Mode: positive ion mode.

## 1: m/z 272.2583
56.0521 1
57.0721 1
70.0663 1
100.0762 27 C5H10NO+
104.0705 1
254.2477 12 C16H32NO+ loss of H2O
272.2582 100 C16H34NO2+ (precursor)
ID: The ion is C16H34NO2+. Retention time: 0.9 min.

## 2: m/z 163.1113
51.0306 7
77.0387 28 C6H5+ loss of C5H10O
79.0546 15 C6H7+ loss of C5H8O
91.0549 4
105.0321 19
107.0498 100 C7H7O+ loss of C4H8
117.0712 2
119.0496 7 C8H7O+ loss of C3H8
135.0777 44
163.1130 96 C11H15O+ (precursor)
ID: The ion is C11H15O+. Retention time: 1.6 min.

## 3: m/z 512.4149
89.0597 3 C4H9O2+
133.0842 5
177.1108 4 C8H17O4+
195.1296 1
221.1381 1
239.1421 1
257.2465 1 C16H33O2+
257.2589 1
283.1798 2
301.2732 2
309.1882 1
327.2005 23 C14H31O8+
327.2916 1
452.1702 1
477.2453 1
495.3895 18 C26H55O8+ loss of NH3
495.4192 2
512.4143 100 C26H58NO8+ (precursor)
ID: Ion C26H58NO8+, likely [M+NH4]+ of C26H54O8; structure open. Class: Organooxygen compounds. Retention time: 1.6 min.
Candidates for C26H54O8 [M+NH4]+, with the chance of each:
Dodecylheptaglycol, CCCCCCCCCCCCOCCOCCOCCOCCOCCOCCOCCO 0.18
CCCCCCCCCCC(C)OCCOCCOCCOCCOCCOCCOCCO (in silico) 0.07
CCCCCCCC(CCCC)OCCOCCOCCOCCOCCOCCOCCO 0.06
none of these 0.69

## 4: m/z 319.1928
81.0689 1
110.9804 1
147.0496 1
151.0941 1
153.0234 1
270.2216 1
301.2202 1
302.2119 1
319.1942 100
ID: No confident match or formula. Retention time: 1.9 min.

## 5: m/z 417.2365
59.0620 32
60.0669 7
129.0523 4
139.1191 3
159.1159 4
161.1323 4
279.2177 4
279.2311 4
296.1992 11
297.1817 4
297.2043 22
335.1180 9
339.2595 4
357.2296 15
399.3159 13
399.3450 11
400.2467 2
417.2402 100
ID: No annotation. Retention time: 2.3 min.

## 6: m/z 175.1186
60.0585 8
68.0527 1
70.0674 42
71.0504 1
72.0807 1 C4H10N+
112.0881 1
116.0711 14 C5H10NO2+ loss of CH5N3
130.0974 9 C5H12N3O+ loss of CH3NO
157.1081 2 C6H13N4O+ loss of H2O
158.0917 9 C6H12N3O2+ loss of NH3
175.1191 100 C6H15N4O2+ (precursor)
ID: Arginine, C6H14N4O2, [M+H]+, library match (level 2). SMILES NC(=N)NCCCC(N)C(=O)O. Class: Carboxylic acids and derivatives. Retention time: 2.3 min.

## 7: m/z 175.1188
60.0578 8
60.0734 1
70.0666 41
71.0514 2
72.0807 2 C4H10N+
112.0902 1
116.0716 12 C5H10NO2+ loss of CH5N3
130.0997 11
157.1067 4
158.0930 12 C6H12N3O2+ loss of NH3
175.1187 100 C6H15N4O2+ (precursor)
ID: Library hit: Arginine; C6H14N4O2; [M+H]+; N=C(N)NCCCC(N)C(=O)O. Class: Organic acids and derivatives / Carboxylic acids and derivatives. Retention time: 2.5 min.

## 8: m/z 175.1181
60.0582 8
70.0660 42 C4H8N+
72.0811 2 C4H10N+
112.0890 1
115.0921 1
116.0700 12 C5H10NO2+ loss of CH5N3
130.0981 11 C5H12N3O+ loss of CH3NO
140.0750 1
157.1125 2
158.0942 7
159.0948 1
160.0933 3
160.1183 1
175.1193 100 C6H15N4O2+ (precursor)
ID: [M+H]+ of Arginine (C6H14N4O2); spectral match. C(CNC(=N)N)CC(N)C(=O)O. Class: Carboxylic acids and derivatives. Retention time: 2.9 min.

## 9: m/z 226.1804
55.0566 7
67.0565 14
79.0542 14 C6H7+
81.0708 17 C6H9+
91.0549 10 C7H7+
93.0697 13 C7H9+
95.0852 10 C7H11+
97.0658 7 C6H9O+
107.0889 10
121.1000 12 C9H13+
131.0880 18
143.1524 10
163.1453 12
173.1319 45 C13H17+ loss of 2 H2O + NH3
191.1474 22
208.1692 15 C13H22NO+ loss of H2O
209.1530 40 C13H21O2+ loss of NH3
226.1792 100 C13H24NO2+ (precursor)
ID: The ion is C13H24NO2+. Retention time: 3.1 min.

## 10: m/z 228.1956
55.0573 7
67.0560 8
69.0714 3
81.0707 9 C6H9+
83.0867 5
93.0703 3 C7H9+
95.0863 17 C7H11+
97.1017 5 C7H13+
109.1004 12 C8H13+
119.0857 6 C9H11+
133.1014 7 C10H13+ loss of C3H13NO2
137.0954 3
147.1179 5
151.1476 3 C11H19+ loss of C2H7NO2
175.1488 32 C13H19+ loss of 2 H2O + NH3
193.1595 24 C13H21O+ loss of H2O + NH3
211.1704 18 C13H23O2+ loss of NH3
228.1958 100 C13H26NO2+ (precursor)
ID: The ion is C13H26NO2+. Class: Fatty Acyls. Retention time: 3.3 min.

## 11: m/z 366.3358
88.1129 100 C5H14N+
110.0605 3
279.0951 4
284.2959 4
296.3319 5 C20H42N+ loss of C3H2O2
338.3397 5 C22H44NO+ loss of CO
348.3259 12 C23H42NO+ loss of H2O
366.3389 73 C23H44NO2+ (precursor)
ID: The ion is C23H44NO2+. Retention time: 4.5 min.
Candidates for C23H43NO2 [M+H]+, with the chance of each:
N-pentyl-11-[(2S,3R)-3-pentyloxiran-2-yl]undec-9-enamide, CCCCCNC(=O)CCCCCCCC=CCC1OC1CCCCC 0.25
none of these 0.75

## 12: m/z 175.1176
60.0581 8
68.0505 1
70.0663 45
71.0503 2
72.0847 2
112.0899 2
116.0704 12 C5H10NO2+ loss of CH5N3
130.0974 12 C5H12N3O+ loss of CH3NO
141.0664 1
157.1095 2
158.0936 9
175.1190 100 C6H15N4O2+ (precursor)
ID: [M+H]+, C6H14N4O2, N=C(N)NCCCC(N)C(=O)O, Arginine [level 2]. Class: Organic acids and derivatives > Carboxylic acids and derivatives. Retention time: 4.8 min.

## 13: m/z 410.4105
58.0646 1
59.0622 3
72.0832 1
112.1106 1
132.1369 1
149.0240 2
150.0291 1
151.0323 1
282.3145 2 C19H40N+
322.3103 20 C21H40NO+ loss of C4H12N2
336.3225 3
339.3366 3 C21H43N2O+ loss of C4H9N
352.3545 5
392.3792 1
392.4253 13
393.2863 5
393.3851 18 C25H49N2O+ loss of NH3
410.4090 100 C25H52N3O+ (precursor)
ID: Ion C25H52N3O+, likely [M+H]+ of C25H51N3O; structure open. Class: Carboximidic acids and derivatives. Retention time: 5.0 min.

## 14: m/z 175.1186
60.0584 10
68.0471 1
70.0665 45
71.0498 1 C4H7O+
72.0793 1
112.0862 3 C5H10N3+ loss of CH5NO2
115.0864 1 C5H11N2O+ loss of CH4N2O
116.0705 12 C5H10NO2+ loss of CH5N3
130.0968 10 C5H12N3O+ loss of CH3NO
157.1096 2
158.0923 9 C6H12N3O2+ loss of NH3
175.1190 100 C6H15N4O2+ (precursor)
ID: Level 2: Arginine | C6H14N4O2 | [M+H]+ | N=C(N)NCCCC(N)C(=O)O. Belongs to Organic acids and derivatives > Carboxylic acids and derivatives. Retention time: 5.0 min.

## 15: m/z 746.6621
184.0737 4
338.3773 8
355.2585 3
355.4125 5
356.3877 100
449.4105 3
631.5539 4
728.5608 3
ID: Unassigned. Retention time: 5.2 min.

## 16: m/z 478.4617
81.0700 1
88.1129 19 C5H14N+
95.0875 1
208.2074 1
251.2016 1
265.2195 1
298.3437 1
415.4370 2
425.4119 1
433.4415 1
443.4263 7 C31H55O+ loss of H2O + NH3
460.4577 6
461.3647 2
461.4345 45 C31H57O2+ loss of NH3
478.4589 100 C31H60NO2+ (precursor)
ID: Level 4: C31H60NO2+. Retention time: 5.9 min.

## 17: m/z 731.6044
184.0733 31 C5H15NO4P+
308.2969 1
309.2977 1
340.3936 13 C23H50N+
341.3965 11
575.5055 1
731.6052 100 C41H84N2O6P+ (precursor)
ID: Fragments are those of a sphingomyelin. Mass fits SM 36:1;O2, C41H83N2O6P, as [M+H]+. Retention time: 6.4 min.

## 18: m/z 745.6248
184.0733 57 C5H15NO4P+
185.0770 7
264.2685 10 C18H34N+
265.2718 7
535.5319 5
546.5289 6
547.5264 30 C40H67+
549.5461 3
564.5344 7 C36H70NO3+
565.5374 33 C40H69O+
583.5523 3
604.5244 3
727.5911 100
734.5685 2
ID: [M+H]+ of SM 37:1;O2, C42H85N2O6P (rule-based lipid annotation). Retention time: 6.6 min.

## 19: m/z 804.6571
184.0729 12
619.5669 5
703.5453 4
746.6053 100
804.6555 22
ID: Unassigned. Retention time: 7.1 min.

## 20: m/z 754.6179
252.2675 3 C17H34N+
264.2689 19 C18H34N+
282.2796 1 C18H36NO+
328.3213 2 C20H42NO2+
562.5538 5 C37H72NO2+
574.5572 32 C38H72NO2+
576.5718 6 C38H74NO2+
592.5674 12 C38H74NO3+
613.5569 15 C41H73O3+
752.1961 1
754.6163 100 C44H84NO8+ (precursor)
ID: Head-group and chain ions give hexosylceramide: HexCer 18:1;O2/20:1, C44H83NO8, [M+H]+. Retention time: 7.2 min.

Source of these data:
Species: Mus musculus
Material: dorsal root ganglia
Time: 24 weeks of age
Treatment: high-fat diet
Strain: C57BL/6
Dataset: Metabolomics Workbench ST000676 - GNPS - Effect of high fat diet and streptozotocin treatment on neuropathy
